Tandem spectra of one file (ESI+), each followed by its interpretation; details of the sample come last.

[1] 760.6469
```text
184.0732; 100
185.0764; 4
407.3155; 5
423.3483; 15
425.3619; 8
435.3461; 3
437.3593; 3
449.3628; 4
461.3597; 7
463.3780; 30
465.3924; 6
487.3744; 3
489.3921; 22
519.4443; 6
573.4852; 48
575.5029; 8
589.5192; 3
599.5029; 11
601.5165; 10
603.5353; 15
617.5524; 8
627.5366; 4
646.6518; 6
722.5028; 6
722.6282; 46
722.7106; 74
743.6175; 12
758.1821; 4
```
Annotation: The ion is best explained as C47H86NO6+. RT = 544 s.
Peak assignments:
184.0732 C9H12O4+•
407.3155 C25H43O4+
423.3483 C26H47O4+
425.3619 C26H49O4+
463.3780 C29H51O4+
465.3924 C29H53O4+
489.3921 C31H53O4+
519.4443 C33H59O4+
573.4852 C37H65O4+
575.5029 C37H67O4+
599.5029 C39H67O4+
601.5165 C39H69O4+
603.5353 C39H71O4+
617.5524 C40H73O4+
646.6518 C43H84NO2+
722.6282 C44H84NO6+ (loss of C3H2)
743.6175 C47H83O6+ (loss of NH3)

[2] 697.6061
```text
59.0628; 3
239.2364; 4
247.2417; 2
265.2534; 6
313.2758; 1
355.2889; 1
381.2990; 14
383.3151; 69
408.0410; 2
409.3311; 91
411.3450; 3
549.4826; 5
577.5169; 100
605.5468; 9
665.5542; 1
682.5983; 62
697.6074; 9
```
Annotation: Ion formula C41H81N2O6+; adduct and structure open. This ion alone may not settle the call. Confidence 0.95. RT = 528 s.
Peak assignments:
265.2534 C18H33O+
381.2990 C23H41O4+
383.3151 C23H43O4+
409.3311 C25H45O4+
549.4826 C30H65N2O6+
605.5468 C34H73N2O6+ (loss of C7H8)
697.6074 precursor

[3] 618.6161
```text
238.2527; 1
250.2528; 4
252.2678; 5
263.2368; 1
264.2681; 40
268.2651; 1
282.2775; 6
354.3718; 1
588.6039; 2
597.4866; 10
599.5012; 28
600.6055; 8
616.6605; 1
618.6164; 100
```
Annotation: Ion formula C41H80NO2+; adduct and structure open. Class: Sphingolipids. Confidence 0.99. RT = 523 s.
Peak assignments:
250.2528 C17H32N+
252.2678 C17H34N+
264.2681 C18H34N+
600.6055 C41H78NO+ (loss of H2O)
618.6164 precursor

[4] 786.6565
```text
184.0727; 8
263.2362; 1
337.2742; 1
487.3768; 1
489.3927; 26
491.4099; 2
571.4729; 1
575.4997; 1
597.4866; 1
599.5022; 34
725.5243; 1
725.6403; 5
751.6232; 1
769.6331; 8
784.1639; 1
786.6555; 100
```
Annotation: [M+NH4]+ of TG 46:5, C49H84O6 (rule-based lipid annotation). RT = 549 s.
Peak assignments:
489.3927 C31H53O4+
491.4099 C31H55O4+
597.4866 C39H65O4+
599.5022 C39H67O4+
769.6331 C49H85O6+ (loss of NH3)
786.6555 precursor

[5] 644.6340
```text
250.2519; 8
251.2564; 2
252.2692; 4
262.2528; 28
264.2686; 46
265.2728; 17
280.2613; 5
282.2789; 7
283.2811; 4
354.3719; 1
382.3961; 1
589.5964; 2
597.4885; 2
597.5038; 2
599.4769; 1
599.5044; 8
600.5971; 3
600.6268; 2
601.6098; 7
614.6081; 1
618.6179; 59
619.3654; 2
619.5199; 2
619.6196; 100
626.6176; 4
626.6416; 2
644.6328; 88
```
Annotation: The ion is best explained as C43H82NO2+. RT = 523 s.
Peak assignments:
250.2519 C17H32N+
262.2528 C18H32N+
264.2686 C18H34N+
282.2789 C18H36NO+
618.6179 C41H80NO2+ (loss of C2H2)
644.6328 precursor

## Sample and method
Organism: Rattus norvegicus
Study design: Rats received bilateral rotator cuff tears of the supraspinatus muscle. Muscle lipidomes were profiled at 0, 10, 30 and 60 days after surgery to follow changes over time.
Preparation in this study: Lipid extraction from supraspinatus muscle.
Time: 10 days after surgery
Health: rotator cuff tear
Material: supraspinatus muscle
Setting: right shoulder
Data set: Metabolomics Workbench ST000666 - GNPS - Rat Rotator Cuff Lipidomics
